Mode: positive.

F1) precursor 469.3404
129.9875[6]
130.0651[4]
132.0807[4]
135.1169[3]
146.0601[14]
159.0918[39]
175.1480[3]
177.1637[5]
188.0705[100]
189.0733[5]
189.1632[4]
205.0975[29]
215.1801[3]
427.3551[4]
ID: Likely formula C29H44N2O3 ([M+H]+, ion C29H45N2O3+). Likely class: Carboxylic acids and derivatives. (p = 0.97). RT 483 s.
Assigned peaks: 146.0601 C9H8NO+; 159.0918 C10H11N2+; 177.1637 C13H21+; 188.0705 C11H10NO2+; 189.1632 C14H21+; 205.0975 C11H13N2O2+

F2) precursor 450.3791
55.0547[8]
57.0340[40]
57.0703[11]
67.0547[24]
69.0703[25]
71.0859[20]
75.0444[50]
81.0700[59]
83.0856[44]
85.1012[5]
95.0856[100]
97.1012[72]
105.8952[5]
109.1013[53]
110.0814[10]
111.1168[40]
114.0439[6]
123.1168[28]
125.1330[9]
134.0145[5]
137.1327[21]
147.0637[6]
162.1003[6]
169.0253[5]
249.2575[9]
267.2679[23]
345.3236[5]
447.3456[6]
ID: Likely formula C24H48O6 ([M+NH4]+, ion C24H52NO6+). Likely class: Fatty Acyls. (p = 0.97). RT 420 s.
Assigned peaks: 55.0547 C4H7+; 57.0340 C3H5O+; 57.0703 C4H9+; 67.0547 C5H7+; 69.0703 C5H9+; 71.0859 C5H11+; 75.0444 C3H7O2+; 81.0700 C6H9+; 83.0856 C6H11+; 85.1012 C6H13+; 95.0856 C7H11+; 97.1012 C7H13+; 109.1013 C8H13+; 111.1168 C8H15+; 123.1168 C9H15+; 125.1330 C9H17+; 137.1327 C10H17+

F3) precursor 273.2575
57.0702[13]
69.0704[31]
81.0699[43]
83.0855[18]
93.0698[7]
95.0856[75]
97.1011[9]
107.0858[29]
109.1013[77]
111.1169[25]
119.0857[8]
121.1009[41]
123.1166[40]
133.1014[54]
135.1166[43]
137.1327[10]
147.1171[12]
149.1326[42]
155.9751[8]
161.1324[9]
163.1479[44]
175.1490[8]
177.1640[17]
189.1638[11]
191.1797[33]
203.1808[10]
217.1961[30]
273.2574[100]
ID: Ion formula C20H33+; adduct and structure open. (p = 1.00). RT 455 s.
Assigned peaks: 57.0702 C4H9+; 69.0704 C5H9+; 81.0699 C6H9+; 83.0855 C6H11+; 93.0698 C7H9+; 95.0856 C7H11+; 97.1011 C7H13+; 107.0858 C8H11+; 109.1013 C8H13+; 111.1169 C8H15+; 119.0857 C9H11+; 121.1009 C9H13+; 123.1166 C9H15+; 133.1014 C10H13+; 135.1166 C10H15+; 137.1327 C10H17+; 147.1171 C11H15+; 149.1326 C11H17+; 161.1324 C12H17+; 163.1479 C12H19+; 175.1490 C13H19+ loss of C7H14; 177.1640 C13H21+ loss of C7H12; 189.1638 C14H21+ loss of C6H12; 191.1797 C14H23+ loss of C6H10; 217.1961 C16H25+ loss of C4H8; 273.2574 precursor

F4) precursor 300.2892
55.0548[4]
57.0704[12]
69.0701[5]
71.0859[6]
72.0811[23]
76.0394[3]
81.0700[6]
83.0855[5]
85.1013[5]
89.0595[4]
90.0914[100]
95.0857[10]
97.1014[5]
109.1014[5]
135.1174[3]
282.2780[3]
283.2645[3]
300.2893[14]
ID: Ion formula C18H38NO2+; adduct and structure open. (p = 1.00). RT 415 s.
Assigned peaks: 55.0548 C4H7+; 57.0704 C4H9+; 69.0701 C5H9+; 71.0859 C5H11+; 72.0811 C4H10N+; 81.0700 C6H9+; 83.0855 C6H11+; 85.1013 C6H13+; 90.0914 C4H12NO+; 95.0857 C7H11+; 97.1014 C7H13+; 109.1014 C8H13+; 300.2893 precursor

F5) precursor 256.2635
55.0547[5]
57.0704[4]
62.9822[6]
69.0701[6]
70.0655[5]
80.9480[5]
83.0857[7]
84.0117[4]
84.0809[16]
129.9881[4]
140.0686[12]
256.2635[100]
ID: Ion formula C16H34NO+; adduct and structure open. (p = 0.93). RT 507 s.
Assigned peaks: 55.0547 C4H7+; 57.0704 C4H9+; 69.0701 C5H9+; 70.0655 C4H8N+; 83.0857 C6H11+; 84.0809 C5H10N+; 256.2635 precursor

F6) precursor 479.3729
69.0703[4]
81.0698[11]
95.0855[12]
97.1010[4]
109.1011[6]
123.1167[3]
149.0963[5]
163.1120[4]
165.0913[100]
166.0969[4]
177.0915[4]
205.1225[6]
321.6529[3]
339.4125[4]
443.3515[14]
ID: Likely formula C29H50O5 ([M+H]+, ion C29H51O5+). Likely class: Prenol lipids. (p = 0.95). RT 425 s.
Assigned peaks: 69.0703 C5H9+; 81.0698 C6H9+; 95.0855 C7H11+; 109.1011 C8H13+; 149.0963 C10H13O+; 165.0913 C10H13O2+; 205.1225 C13H17O2+; 443.3515 C29H47O3+ loss of 2 H2O
Chance of each structure for C29H50O5 [M+H]+: Cc1c(C)c2c(c(C)c1O)CCC(C)(CCCC(C)CCCC(C)(O)CCC(O)C(C)(C)O)O2 (0.30); Cc1c(C)c2c(c(C)c1O)CCC(C)(CCCC(CO)CCCC(CO)CCCC(C)CO)O2 (0.12); CCC(O)C(O)CCC(C)(O)CCCC(C)CCCC1(C)CCc2c(C)c(O)c(C)c(C)c2O1 (0.06); something else (0.52)

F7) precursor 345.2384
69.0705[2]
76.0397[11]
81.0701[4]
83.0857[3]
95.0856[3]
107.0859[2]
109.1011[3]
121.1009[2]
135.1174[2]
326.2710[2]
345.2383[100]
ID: Formula C17H32N2O5 ([M+H]+), rings plus double bonds: 3. No structure assigned. RT 414 s.
Assigned peaks: 69.0705 C5H9+; 76.0397 C2H6NO2+; 81.0701 C6H9+; 83.0857 C6H11+; 95.0856 C7H11+; 107.0859 C8H11+; 109.1011 C8H13+; 121.1009 C9H13+; 135.1174 C10H15+; 345.2383 precursor

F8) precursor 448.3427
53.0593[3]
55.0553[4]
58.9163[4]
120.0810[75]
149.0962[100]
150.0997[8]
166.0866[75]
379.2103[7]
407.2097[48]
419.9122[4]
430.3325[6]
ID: Ion formula C27H46NO4+; adduct and structure open. Likely class: Carboxylic acids and derivatives. (p = 1.00). RT 423 s.
Assigned peaks: 120.0810 C8H10N+; 149.0962 C10H13O+; 166.0866 C9H12NO2+; 430.3325 C27H44NO3+ loss of H2O

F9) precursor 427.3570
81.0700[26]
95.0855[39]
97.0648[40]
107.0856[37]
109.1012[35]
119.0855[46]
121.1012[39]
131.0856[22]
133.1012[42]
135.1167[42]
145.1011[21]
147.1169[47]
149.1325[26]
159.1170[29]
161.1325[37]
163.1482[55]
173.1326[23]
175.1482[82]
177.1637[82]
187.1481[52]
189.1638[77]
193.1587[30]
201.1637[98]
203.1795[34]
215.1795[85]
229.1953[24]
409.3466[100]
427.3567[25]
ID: Level 3: related to the [M+H]+ ion of Soyaspongenol C, CC1(C)C=CC2(C)CCC3(C)C(=CCC4C5(C)CCC(O)C(C)(CO)C5CCC43C)C2C1, with -CH2 (-14.0157 Da). Ion C29H47O2+, neutral C29H46O2. Reads as one CH2 fewer (demethylated form or lower homolog). The scaffold is a hypothesis. RT 479 s.
Assigned peaks: 81.0700 C6H9+; 95.0855 C7H11+; 97.0648 C6H9O+; 107.0856 C8H11+; 109.1012 C8H13+; 119.0855 C9H11+; 121.1012 C9H13+; 131.0856 C10H11+; 133.1012 C10H13+; 135.1167 C10H15+; 145.1011 C11H13+; 147.1169 C11H15+; 149.1325 C11H17+; 159.1170 C12H15+; 161.1325 C12H17+; 163.1482 C12H19+; 173.1326 C13H17+; 175.1482 C13H19+; 177.1637 C13H21+; 187.1481 C14H19+; 189.1638 C14H21+; 201.1637 C15H21+; 203.1795 C15H23+; 215.1795 C16H23+; 229.1953 C17H25+; 409.3466 C29H45O+ loss of H2O; 427.3567 precursor

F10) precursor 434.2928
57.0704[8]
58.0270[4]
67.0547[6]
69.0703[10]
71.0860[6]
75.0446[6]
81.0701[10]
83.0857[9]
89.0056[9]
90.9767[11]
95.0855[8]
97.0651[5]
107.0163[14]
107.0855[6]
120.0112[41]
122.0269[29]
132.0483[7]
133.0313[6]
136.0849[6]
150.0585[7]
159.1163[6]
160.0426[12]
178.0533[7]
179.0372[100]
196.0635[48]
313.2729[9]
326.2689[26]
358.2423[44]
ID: Likely formula C22H43NO5S ([M+H]+, ion C22H44NO5S+). Likely class: Carboxylic acids and derivatives. (p = 0.97). RT 405 s.
Assigned peaks: 57.0704 C4H9+; 67.0547 C5H7+; 69.0703 C5H9+; 71.0860 C5H11+; 75.0446 C3H7O2+; 81.0701 C6H9+; 83.0857 C6H11+; 89.0056 C3H5OS+; 95.0855 C7H11+; 97.0651 C6H9O+; 107.0163 C3H7O2S+; 107.0855 C8H11+; 120.0112 C3H6NO2S+; 122.0269 C3H8NO2S+; 132.0483 C5H10NOS+; 133.0313 C5H9O2S+; 150.0585 C5H12NO2S+; 159.1163 C12H15+; 160.0426 C6H10NO2S+; 178.0533 C6H12NO3S+; 179.0372 C6H11O4S+; 196.0635 C6H14NO4S+; 313.2729 C19H37O3+; 326.2689 C19H36NO3+; 358.2423 C19H36NO3S+ loss of C3H8O2
Chance of each structure for C22H43NO5S [M+H]+: CCCCCCCCCCCCCCCC(=O)NC(CSCC(O)CO)C(=O)O (0.50); CCCCCCCCCCCCCCCC(=O)NC(CSC(CO)CO)C(=O)O (0.09); something else (0.41)
